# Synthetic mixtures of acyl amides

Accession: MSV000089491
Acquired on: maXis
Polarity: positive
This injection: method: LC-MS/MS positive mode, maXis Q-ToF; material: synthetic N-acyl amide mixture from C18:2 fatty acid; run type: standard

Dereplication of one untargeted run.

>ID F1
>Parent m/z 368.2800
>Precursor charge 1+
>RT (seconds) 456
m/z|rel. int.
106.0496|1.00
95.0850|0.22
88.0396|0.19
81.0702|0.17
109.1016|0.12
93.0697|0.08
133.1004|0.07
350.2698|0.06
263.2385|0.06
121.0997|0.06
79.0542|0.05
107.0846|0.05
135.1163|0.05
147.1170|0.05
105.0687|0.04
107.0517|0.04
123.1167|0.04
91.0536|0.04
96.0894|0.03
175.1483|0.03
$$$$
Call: The ion is C21H38NO4+. Likely class: Carboxylic acids and derivatives.
Assigned peaks: 350.2698 C21H36NO3+ (H2O lost) | 147.1170 C11H15+ | 135.1163 C10H15+ | 133.1004 C10H13+ | 109.1016 C8H13+ | 107.0846 C8H11+ | 106.0496 C3H8NO3+ | 95.0850 C7H11+ | 93.0697 C7H9+ | 88.0396 C3H6NO2+ | 81.0702 C6H9+ | 79.0542 C6H7+

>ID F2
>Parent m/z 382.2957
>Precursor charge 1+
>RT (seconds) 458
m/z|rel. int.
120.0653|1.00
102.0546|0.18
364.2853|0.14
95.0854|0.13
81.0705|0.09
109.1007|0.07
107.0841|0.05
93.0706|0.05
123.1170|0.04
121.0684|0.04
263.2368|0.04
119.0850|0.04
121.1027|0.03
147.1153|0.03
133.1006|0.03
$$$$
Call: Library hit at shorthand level: FA 18:2 amide of threonine | C22H39NO4 | [M+H]+.
Assigned peaks: 364.2853 C22H38NO3+ (H2O lost) | 263.2368 C18H31O+ | 133.1006 C10H13+ | 123.1170 C9H15+ | 120.0653 C4H10NO3+ | 119.0850 C9H11+ | 109.1007 C8H13+ | 102.0546 C4H8NO2+ | 95.0854 C7H11+ | 93.0706 C7H9+ | 81.0705 C6H9+

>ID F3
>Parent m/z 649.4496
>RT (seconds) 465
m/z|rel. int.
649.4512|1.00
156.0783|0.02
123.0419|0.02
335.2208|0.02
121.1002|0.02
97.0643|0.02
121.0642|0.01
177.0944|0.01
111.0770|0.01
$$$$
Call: Unknown.

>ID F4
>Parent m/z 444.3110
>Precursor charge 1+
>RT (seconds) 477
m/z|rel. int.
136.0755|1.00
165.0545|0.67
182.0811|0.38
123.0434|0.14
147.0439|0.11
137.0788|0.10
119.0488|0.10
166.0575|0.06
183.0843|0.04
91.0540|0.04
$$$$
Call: Lipid FA 18:2 amide of tyrosine (C27H41NO4, [M+H]+), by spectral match. Double-bond position and branching are not determined.
Assigned peaks: 182.0811 C9H12NO3+ | 165.0545 C9H9O3+ | 147.0439 C9H7O2+ | 136.0755 C8H10NO+ | 123.0434 C7H7O2+ | 119.0488 C8H7O+ | 91.0540 C7H7+

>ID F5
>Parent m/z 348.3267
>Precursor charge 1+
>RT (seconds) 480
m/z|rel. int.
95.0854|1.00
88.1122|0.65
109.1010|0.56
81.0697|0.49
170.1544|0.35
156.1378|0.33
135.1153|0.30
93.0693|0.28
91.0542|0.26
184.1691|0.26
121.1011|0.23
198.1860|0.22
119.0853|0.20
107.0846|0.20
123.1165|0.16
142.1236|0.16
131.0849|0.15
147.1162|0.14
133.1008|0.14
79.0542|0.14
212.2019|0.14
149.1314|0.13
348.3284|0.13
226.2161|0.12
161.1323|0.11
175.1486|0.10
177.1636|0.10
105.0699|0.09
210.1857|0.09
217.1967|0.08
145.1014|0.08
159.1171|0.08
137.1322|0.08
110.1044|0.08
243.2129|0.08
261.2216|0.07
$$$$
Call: The ion is C23H42NO+.
Assigned peaks: 348.3284 C23H42NO+ precursor | 261.2216 C18H29O+ (C5H13N lost) | 226.2161 C14H28NO+ | 210.1857 C13H24NO+ | 184.1691 C11H22NO+ | 177.1636 C13H21+ | 175.1486 C13H19+ | 170.1544 C10H20NO+ | 161.1323 C12H17+ | 159.1171 C12H15+ | 156.1378 C9H18NO+ | 149.1314 C11H17+ | 147.1162 C11H15+ | 145.1014 C11H13+ | 137.1322 C10H17+ | 133.1008 C10H13+ | 131.0849 C10H11+ | 123.1165 C9H15+ | 121.1011 C9H13+ | 119.0853 C9H11+ | 109.1010 C8H13+ | 107.0846 C8H11+ | 105.0699 C8H9+ | 95.0854 C7H11+ | 93.0693 C7H9+ | 91.0542 C7H7+ | 88.1122 C5H14N+ | 81.0697 C6H9+ | 79.0542 C6H7+

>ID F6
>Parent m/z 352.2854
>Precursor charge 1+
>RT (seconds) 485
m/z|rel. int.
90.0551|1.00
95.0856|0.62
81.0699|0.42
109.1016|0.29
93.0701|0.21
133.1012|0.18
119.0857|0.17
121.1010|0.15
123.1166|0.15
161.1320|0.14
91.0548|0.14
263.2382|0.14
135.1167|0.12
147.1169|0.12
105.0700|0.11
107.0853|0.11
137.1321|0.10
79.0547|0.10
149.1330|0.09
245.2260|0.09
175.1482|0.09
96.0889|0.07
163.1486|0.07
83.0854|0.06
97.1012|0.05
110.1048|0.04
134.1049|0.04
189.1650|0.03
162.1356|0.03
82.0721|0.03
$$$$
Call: The ion is C21H38NO3+. Likely class: Carboxylic acids and derivatives.
Assigned peaks: 245.2260 C18H29+ | 175.1482 C13H19+ | 163.1486 C12H19+ | 161.1320 C12H17+ | 149.1330 C11H17+ | 147.1169 C11H15+ | 137.1321 C10H17+ | 135.1167 C10H15+ | 133.1012 C10H13+ | 123.1166 C9H15+ | 121.1010 C9H13+ | 119.0857 C9H11+ | 109.1016 C8H13+ | 107.0853 C8H11+ | 105.0700 C8H9+ | 97.1012 C7H13+ | 95.0856 C7H11+ | 93.0701 C7H9+ | 91.0548 C7H7+ | 90.0551 C3H8NO2+ | 83.0854 C6H11+ | 81.0699 C6H9+ | 79.0547 C6H7+

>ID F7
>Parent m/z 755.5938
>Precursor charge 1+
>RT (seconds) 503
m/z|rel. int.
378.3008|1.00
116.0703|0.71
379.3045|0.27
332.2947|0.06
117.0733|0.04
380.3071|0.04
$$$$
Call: The ion is C46H79N2O6+.
Assigned peaks: 378.3008 C23H40NO3+ | 332.2947 C22H38NO+ | 116.0703 C5H10NO2+

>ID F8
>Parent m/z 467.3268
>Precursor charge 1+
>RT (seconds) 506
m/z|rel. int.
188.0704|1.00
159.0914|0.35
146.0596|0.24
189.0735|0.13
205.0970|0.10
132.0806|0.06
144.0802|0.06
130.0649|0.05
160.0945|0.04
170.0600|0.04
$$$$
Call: Lipid FA 18:2 amide of tryptophan (C29H42N2O3, [M+H]+), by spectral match.
Assigned peaks: 205.0970 C11H13N2O2+ | 188.0704 C11H10NO2+ | 170.0600 C11H8NO+ | 159.0914 C10H11N2+ | 146.0596 C9H8NO+ | 144.0802 C10H10N+ | 132.0806 C9H10N+ | 130.0649 C9H8N+

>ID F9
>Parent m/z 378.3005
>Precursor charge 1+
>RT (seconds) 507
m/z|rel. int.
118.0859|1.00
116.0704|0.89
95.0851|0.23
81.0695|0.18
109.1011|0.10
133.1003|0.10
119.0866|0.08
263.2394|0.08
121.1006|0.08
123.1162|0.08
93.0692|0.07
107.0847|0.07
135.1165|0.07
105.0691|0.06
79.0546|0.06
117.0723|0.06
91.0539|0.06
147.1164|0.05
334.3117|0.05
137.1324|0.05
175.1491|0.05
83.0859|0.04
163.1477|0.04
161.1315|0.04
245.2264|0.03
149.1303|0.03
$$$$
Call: The ion is C23H40NO3+.
Assigned peaks: 163.1477 C12H19+ | 161.1315 C12H17+ | 147.1164 C11H15+ | 137.1324 C10H17+ | 135.1165 C10H15+ | 133.1003 C10H13+ | 123.1162 C9H15+ | 121.1006 C9H13+ | 118.0859 C5H12NO2+ | 116.0704 C5H10NO2+ | 109.1011 C8H13+ | 107.0847 C8H11+ | 105.0691 C8H9+ | 95.0851 C7H11+ | 93.0692 C7H9+ | 91.0539 C7H7+ | 83.0859 C6H11+ | 81.0695 C6H9+ | 79.0546 C6H7+

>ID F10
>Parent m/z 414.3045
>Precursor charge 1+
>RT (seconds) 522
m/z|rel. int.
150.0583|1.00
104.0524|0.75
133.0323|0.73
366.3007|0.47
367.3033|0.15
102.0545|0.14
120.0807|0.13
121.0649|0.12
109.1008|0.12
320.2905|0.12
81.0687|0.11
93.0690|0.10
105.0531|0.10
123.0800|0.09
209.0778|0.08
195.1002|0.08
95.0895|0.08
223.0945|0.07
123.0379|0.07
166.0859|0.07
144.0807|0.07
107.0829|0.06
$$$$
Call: Level 3: C23H43NO3S | [M+H]+ | FA 18:1 amide of methionine or isomer.
Assigned peaks: 366.3007 C22H40NO3+ (CH4S lost) | 150.0583 C5H12NO2S+ | 133.0323 C5H9O2S+ | 120.0807 C8H10N+ | 109.1008 C8H13+ | 104.0524 C4H10NS+ | 102.0545 C4H8NO2+ | 93.0690 C7H9+

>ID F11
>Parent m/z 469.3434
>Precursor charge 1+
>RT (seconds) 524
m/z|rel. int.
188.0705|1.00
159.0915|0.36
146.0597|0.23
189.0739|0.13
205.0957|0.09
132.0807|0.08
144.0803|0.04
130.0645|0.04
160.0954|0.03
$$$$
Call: The ion is C29H45N2O3+. Likely class: Carboxylic acids and derivatives.
Assigned peaks: 188.0705 C11H10NO2+ | 159.0915 C10H11N2+ | 146.0597 C9H8NO+ | 144.0803 C10H10N+ | 132.0807 C9H10N+

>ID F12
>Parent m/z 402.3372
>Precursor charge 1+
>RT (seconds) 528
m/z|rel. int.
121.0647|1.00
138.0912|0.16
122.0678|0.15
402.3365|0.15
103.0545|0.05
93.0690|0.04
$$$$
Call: Ion C26H44NO2+, likely [M+H]+ of C26H43NO2; structure open. Likely class: Phenols.
Assigned peaks: 402.3365 C26H44NO2+ precursor | 138.0912 C8H12NO+ | 121.0647 C8H9O+ | 103.0545 C8H7+

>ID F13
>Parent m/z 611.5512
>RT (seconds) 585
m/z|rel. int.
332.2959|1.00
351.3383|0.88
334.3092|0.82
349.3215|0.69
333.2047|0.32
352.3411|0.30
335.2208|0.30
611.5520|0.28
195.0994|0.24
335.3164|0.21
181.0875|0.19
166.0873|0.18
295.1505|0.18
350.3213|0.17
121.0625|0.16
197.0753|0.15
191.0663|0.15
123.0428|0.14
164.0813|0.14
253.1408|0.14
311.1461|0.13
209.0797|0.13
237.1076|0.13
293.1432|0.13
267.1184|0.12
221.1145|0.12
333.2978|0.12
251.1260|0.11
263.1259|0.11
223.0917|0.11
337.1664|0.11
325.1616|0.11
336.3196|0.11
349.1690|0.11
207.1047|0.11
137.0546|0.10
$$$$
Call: No annotation.

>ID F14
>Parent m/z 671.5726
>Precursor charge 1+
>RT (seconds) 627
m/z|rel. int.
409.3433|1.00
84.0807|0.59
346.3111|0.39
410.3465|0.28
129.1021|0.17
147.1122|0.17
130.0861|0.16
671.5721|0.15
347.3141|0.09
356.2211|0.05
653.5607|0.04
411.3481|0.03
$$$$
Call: Ion C42H75N2O4+, likely [M+H]+ of C42H74N2O4; structure open. Likely class: Carboxylic acids and derivatives.
Structure candidates for C42H74N2O4 [M+H]+, most likely first: 2,6-bis[[(9Z,12Z)-octadeca-9,12-dienoyl]amino]hexanoic acid, CCCCCC=CCC=CCCCCCCCC(=O)NCCCCC(NC(=O)CCCCCCCC=CCC=CCCCCC)C(=O)O 47% | CCCCCC=CCC=CCCCCCCCC(=O)N(C(=O)CCCCCCCC=CCC=CCCCCC)C(CCCCN)C(=O)O 23% | none of these 30%
Assigned peaks: 671.5721 C42H75N2O4+ precursor | 653.5607 C42H73N2O3+ (H2O lost) | 409.3433 C24H45N2O3+ | 356.2211 C22H30NO3+ | 346.3111 C23H40NO+ | 147.1122 C6H15N2O2+ | 130.0861 C6H12NO2+ | 129.1021 C6H13N2O+ | 84.0807 C5H10N+

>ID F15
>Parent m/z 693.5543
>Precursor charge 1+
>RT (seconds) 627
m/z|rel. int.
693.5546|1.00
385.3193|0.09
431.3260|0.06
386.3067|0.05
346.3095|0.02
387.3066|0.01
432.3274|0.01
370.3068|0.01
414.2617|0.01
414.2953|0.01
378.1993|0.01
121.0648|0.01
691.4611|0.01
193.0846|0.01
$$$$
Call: Ion C42H74N2NaO4+, likely [M+Na]+ of C42H74N2O4; structure open. Another ion of the same compound would help confirm this.
Assigned peaks: 693.5546 C42H74N2NaO4+ precursor | 370.3068 C23H41NNaO+ | 346.3095 C23H40NO+ | 121.0648 C8H9O+
